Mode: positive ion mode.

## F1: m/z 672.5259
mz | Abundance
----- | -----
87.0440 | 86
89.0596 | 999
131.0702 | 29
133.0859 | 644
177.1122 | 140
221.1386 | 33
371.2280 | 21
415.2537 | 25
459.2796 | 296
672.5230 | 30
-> Ion C34H74NO11+, likely [M+NH4]+ of C34H70O11; structure open. (p = 0.93). Elutes at 11.7 min.
Peak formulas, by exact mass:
- m/z 672.5230 C34H74NO11+ precursor
- m/z 459.2796 C20H43O11+
- m/z 177.1122 C8H17O4+
- m/z 89.0596 C4H9O2+
- m/z 87.0440 C4H7O2+
Candidates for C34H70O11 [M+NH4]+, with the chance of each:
- CCCCCCCCCCCCCCOCCOCCOCCOCCOCCOCCOCCOCCOCCOCCO, p=0.28
- CCCCCCCCCCCCC(C)OCCOCCOCCOCCOCCOCCOCCOCCOCCOCCO (in silico), p=0.05
- other, p=0.67

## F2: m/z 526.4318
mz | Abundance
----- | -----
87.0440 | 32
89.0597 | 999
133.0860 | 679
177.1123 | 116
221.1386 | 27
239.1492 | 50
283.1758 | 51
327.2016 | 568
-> Ion C27H60NO8+, likely [M+NH4]+ of C27H56O8; structure open. (p = 0.99). Elutes at 11.8 min.
Peak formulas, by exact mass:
- m/z 327.2016 C14H31O8+ loss of C13H29N
- m/z 283.1758 C12H27O7+
- m/z 239.1492 C10H23O6+
Candidates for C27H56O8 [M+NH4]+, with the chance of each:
- CCCCCCCCCCCCCOCCOCCOCCOCCOCCOCCOCCO, p=0.19
- CCCCCCCCCCCC(C)OCCOCCOCCOCCOCCOCCOCCO (in silico), p=0.10
- other, p=0.71

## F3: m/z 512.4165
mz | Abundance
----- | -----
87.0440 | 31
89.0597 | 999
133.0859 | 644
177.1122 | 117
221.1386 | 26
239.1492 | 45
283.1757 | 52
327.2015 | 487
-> Ion C26H58NO8+, likely [M+NH4]+ of C26H54O8; structure open. (p = 0.96). Elutes at 12.1 min.
Peak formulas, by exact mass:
- m/z 327.2015 C14H31O8+ loss of C12H27N
- m/z 283.1757 C12H27O7+
- m/z 239.1492 C10H23O6+
- m/z 177.1122 C8H17O4+
- m/z 89.0597 C4H9O2+
Candidates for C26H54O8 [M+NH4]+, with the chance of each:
- Dodecylheptaglycol, CCCCCCCCCCCCOCCOCCOCCOCCOCCOCCOCCO, p=0.30
- CCCCCCCCCCC(C)OCCOCCOCCOCCOCCOCCOCCO (in silico), p=0.05
- other, p=0.65

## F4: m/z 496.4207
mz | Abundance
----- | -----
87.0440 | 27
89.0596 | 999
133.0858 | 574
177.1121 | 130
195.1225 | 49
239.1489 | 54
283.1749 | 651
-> Ion C26H58NO7+, likely [M+NH4]+ of C26H54O7; structure open. Likely class: Organooxygen compounds. (p = 0.92). Elutes at 12.3 min.
Peak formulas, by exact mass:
- m/z 283.1749 C12H27O7+
- m/z 239.1489 C10H23O6+
- m/z 195.1225 C8H19O5+
Candidates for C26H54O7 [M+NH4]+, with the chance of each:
- 3,6,9,12,15,18-Hexaoxadotriacontan-1-ol, CCCCCCCCCCCCCCOCCOCCOCCOCCOCCOCCO, p=0.30
- CCCCCCCCCCCCC(C)OCCOCCOCCOCCOCCOCCO (in silico), p=0.07
- other, p=0.63

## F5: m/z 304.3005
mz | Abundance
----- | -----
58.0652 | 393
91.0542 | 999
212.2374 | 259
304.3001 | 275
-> [M]+ of C21H38N: Benzododecinium, CCCCCCCCCCCC[N+](C)(C)Cc1ccccc1, or an isomer much like it. Likely class: Benzene and substituted derivatives. (p = 0.97). Elutes at 12.4 min.
Peak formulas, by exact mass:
- m/z 304.3001 C21H38N+ precursor
- m/z 212.2374 C14H30N+ loss of C7H8
- m/z 91.0542 C7H7+
- m/z 58.0652 C3H8N+
Candidates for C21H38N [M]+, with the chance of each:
- Benzododecinium, CCCCCCCCCCCC[N+](C)(C)Cc1ccccc1, p=0.97
- other, p=0.03

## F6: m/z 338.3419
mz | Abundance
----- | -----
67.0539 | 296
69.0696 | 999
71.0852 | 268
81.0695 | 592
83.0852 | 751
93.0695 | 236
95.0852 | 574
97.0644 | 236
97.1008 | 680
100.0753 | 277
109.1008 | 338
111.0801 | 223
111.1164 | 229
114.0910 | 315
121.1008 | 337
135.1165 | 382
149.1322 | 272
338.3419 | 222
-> Lipid FA 22:1 amide (C22H43NO, [M+H]+), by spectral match. Elutes at 12.4 min.
Peak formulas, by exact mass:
- m/z 338.3419 C22H44NO+ precursor
- m/z 149.1322 C11H17+ loss of C11H27NO
- m/z 135.1165 C10H15+
- m/z 121.1008 C9H13+
- m/z 114.0910 C6H12NO+
- m/z 111.1164 C8H15+
- m/z 111.0801 C7H11O+
- m/z 109.1008 C8H13+
- m/z 100.0753 C5H10NO+
- m/z 97.1008 C7H13+
- m/z 97.0644 C6H9O+
- m/z 95.0852 C7H11+
- m/z 93.0695 C7H9+
- m/z 83.0852 C6H11+
- m/z 81.0695 C6H9+
- m/z 71.0852 C5H11+
- m/z 69.0696 C5H9+
- m/z 67.0539 C5H7+

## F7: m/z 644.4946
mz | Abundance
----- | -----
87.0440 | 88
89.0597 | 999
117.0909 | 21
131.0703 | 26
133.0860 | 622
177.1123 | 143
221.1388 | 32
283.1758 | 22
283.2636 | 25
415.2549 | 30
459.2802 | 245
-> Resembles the [M+NH4]+ spectrum of Polidocanol (CCCCCCCCCCCCOCCOCCOCCOCCOCCOCCOCCOCCOCCO, m/z 600.4681); the precursor differs by +C2H4O. (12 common, 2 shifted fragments) That gives C32H66O11 ([M+NH4]+). Treat the relationship as a lead only. Elutes at 12.5 min.
Peak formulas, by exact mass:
- m/z 459.2802 C20H43O11+ loss of C12H27N
- m/z 415.2549 C18H39O10+
- m/z 283.1758 C12H27O7+
- m/z 221.1388 C10H21O5+
- m/z 177.1123 C8H17O4+
- m/z 131.0703 C6H11O3+
- m/z 117.0909 C6H13O2+
- m/z 89.0597 C4H9O2+
- m/z 87.0440 C4H7O2+

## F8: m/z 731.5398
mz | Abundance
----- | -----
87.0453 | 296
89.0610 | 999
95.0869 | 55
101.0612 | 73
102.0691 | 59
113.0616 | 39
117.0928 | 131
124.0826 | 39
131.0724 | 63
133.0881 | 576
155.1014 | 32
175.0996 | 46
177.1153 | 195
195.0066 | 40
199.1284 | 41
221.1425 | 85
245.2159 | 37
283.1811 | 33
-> No confident match or formula. Elutes at 12.7 min.

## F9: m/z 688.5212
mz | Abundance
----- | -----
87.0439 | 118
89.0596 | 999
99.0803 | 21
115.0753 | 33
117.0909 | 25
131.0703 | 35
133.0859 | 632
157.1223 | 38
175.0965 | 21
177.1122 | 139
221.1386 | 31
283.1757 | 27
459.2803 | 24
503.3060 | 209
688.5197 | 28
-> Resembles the [M+NH4]+ spectrum of Polidocanol (CCCCCCCCCCCCOCCOCCOCCOCCOCCOCCOCCOCCOCCO, m/z 600.4681); the precursor differs by +C4H8O2. (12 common, 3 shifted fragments) Likely C34H70O12, observed as [M+NH4]+. Treat the relationship as a lead only. Elutes at 12.7 min.
Peak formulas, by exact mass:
- m/z 688.5197 C34H74NO12+ precursor
- m/z 503.3060 C22H47O12+ loss of C12H27N
- m/z 459.2803 C20H43O11+
- m/z 283.1757 C12H27O7+
- m/z 221.1386 C10H21O5+
- m/z 177.1122 C8H17O4+
- m/z 175.0965 C8H15O4+
- m/z 157.1223 C9H17O2+
- m/z 131.0703 C6H11O3+
- m/z 117.0909 C6H13O2+
- m/z 89.0596 C4H9O2+
- m/z 87.0439 C4H7O2+

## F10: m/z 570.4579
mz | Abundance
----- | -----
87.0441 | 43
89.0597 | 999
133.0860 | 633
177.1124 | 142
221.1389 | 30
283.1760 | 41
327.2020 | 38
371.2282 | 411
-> Ion C29H64NO9+, likely [M+NH4]+ of C29H60O9; structure open. (p = 0.96). Elutes at 12.9 min.
Peak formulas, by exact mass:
- m/z 371.2282 C16H35O9+ loss of C13H29N
- m/z 283.1760 C12H27O7+
- m/z 177.1124 C8H17O4+
- m/z 89.0597 C4H9O2+
- m/z 87.0441 C4H7O2+
Candidates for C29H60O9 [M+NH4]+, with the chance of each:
- CCCCCCCCCCCC(C)OCCOCCOCCOCCOCCOCCOCCOCCO, p=0.26
- CCCCCCCCCCCCCOCCOCCOCCOCCOCCOCCOCCOCCO, p=0.14
- CCCCCCCCCCC(CC)OCCOCCOCCOCCOCCOCCOCCOCCO (in silico), p=0.04
- CCCCCCC(CCCCCC)OCCOCCOCCOCCOCCOCCOCCOCCO (in silico), p=0.03
- other, p=0.53

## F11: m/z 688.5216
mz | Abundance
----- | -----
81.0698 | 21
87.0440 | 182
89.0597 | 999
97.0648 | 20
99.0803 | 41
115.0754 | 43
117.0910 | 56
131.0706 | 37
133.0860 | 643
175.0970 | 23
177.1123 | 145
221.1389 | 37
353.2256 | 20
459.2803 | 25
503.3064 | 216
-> Ion C34H74NO12+, likely [M+NH4]+ of C34H70O12; structure open. Likely class: Organooxygen compounds. (p = 0.89). Elutes at 13.1 min.
Peak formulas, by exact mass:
- m/z 503.3064 C22H47O12+ loss of C12H27N
- m/z 177.1123 C8H17O4+
- m/z 117.0910 C6H13O2+
- m/z 115.0754 C6H11O2+
- m/z 99.0803 C6H11O+
- m/z 89.0597 C4H9O2+
- m/z 87.0440 C4H7O2+
Candidates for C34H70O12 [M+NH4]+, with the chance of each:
- CCCCCCCCCCCCOCCOCCOCCOCCOCCOCCOCCOCCOCCOCCOCCO, p=0.36
- CCCCCCCCCCC(C)OCCOCCOCCOCCOCCOCCOCCOCCOCCOCCOCCO (in silico), p=0.04
- other, p=0.60

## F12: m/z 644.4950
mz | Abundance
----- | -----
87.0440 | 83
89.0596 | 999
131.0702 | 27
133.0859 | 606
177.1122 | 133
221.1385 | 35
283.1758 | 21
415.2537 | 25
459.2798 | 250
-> Level 3: related to the [M+NH4]+ ion of Polidocanol, CCCCCCCCCCCCOCCOCCOCCOCCOCCOCCOCCOCCOCCO, with +C2H4O (+44.0262 Da). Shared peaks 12, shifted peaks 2. Likely C32H66O11, observed as [M+NH4]+. The link is tentative. Elutes at 13.2 min.
Peak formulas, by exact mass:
- m/z 459.2798 C20H43O11+ loss of C12H27N
- m/z 415.2537 C18H39O10+
- m/z 283.1758 C12H27O7+
- m/z 221.1385 C10H21O5+
- m/z 177.1122 C8H17O4+
- m/z 131.0702 C6H11O3+
- m/z 89.0596 C4H9O2+
- m/z 87.0440 C4H7O2+

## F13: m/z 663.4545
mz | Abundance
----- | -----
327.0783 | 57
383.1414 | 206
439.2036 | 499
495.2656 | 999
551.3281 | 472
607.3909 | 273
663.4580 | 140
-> Neutral formula C42H63O4P ([M+H]+); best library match Tris(2,4-di-tert-butylphenyl)phosphate, SMILES CC(C)(C)c1ccc(OP(=O)(Oc2ccc(C(C)(C)C)cc2C(C)(C)C)Oc2ccc(C(C)(C)C)cc2C(C)(C)C)c(C(C)(C)C)c1. Elutes at 13.2 min.
Peak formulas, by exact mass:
- m/z 663.4580 C42H64O4P+ precursor
- m/z 607.3909 C38H56O4P+ loss of C4H8
- m/z 551.3281 C34H48O4P+ loss of C8H16
- m/z 495.2656 C30H40O4P+ loss of C12H24
- m/z 439.2036 C26H32O4P+
- m/z 383.1414 C22H24O4P+

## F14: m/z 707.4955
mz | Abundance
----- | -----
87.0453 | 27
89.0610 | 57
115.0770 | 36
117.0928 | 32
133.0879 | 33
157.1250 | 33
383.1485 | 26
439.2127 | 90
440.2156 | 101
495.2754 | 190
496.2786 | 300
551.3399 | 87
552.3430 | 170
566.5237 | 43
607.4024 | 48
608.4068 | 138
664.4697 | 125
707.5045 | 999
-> No confident match or formula. Elutes at 13.2 min.

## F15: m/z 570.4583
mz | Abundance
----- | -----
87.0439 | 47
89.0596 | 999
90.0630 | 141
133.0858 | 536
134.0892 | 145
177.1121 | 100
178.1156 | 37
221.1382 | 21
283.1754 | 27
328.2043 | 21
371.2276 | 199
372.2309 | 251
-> Ion C29H64NO9+, likely [M+NH4]+ of C29H60O9; structure open. Likely class: Organooxygen compounds. (p = 0.96). Elutes at 13.4 min.
Peak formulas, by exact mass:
- m/z 371.2276 C16H35O9+ loss of C13H29N
- m/z 177.1121 C8H17O4+
- m/z 89.0596 C4H9O2+
- m/z 87.0439 C4H7O2+
Candidates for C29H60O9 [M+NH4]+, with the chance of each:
- CCCCCCCCCCCC(C)OCCOCCOCCOCCOCCOCCOCCOCCO, p=0.26
- CCCCCCCCCCCCCOCCOCCOCCOCCOCCOCCOCCOCCO, p=0.14
- CCCCCCCCCCC(CC)OCCOCCOCCOCCOCCOCCOCCOCCO (in silico), p=0.04
- CCCCCCC(CCCCCC)OCCOCCOCCOCCOCCOCCOCCOCCO (in silico), p=0.03
- other, p=0.53

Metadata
Organism: Escherichia coli
Mass spectrometer: Orbitrap ID-X
Method: Orbitrap ID-X LC-MS/MS
Extract: XAD resin
Dataset: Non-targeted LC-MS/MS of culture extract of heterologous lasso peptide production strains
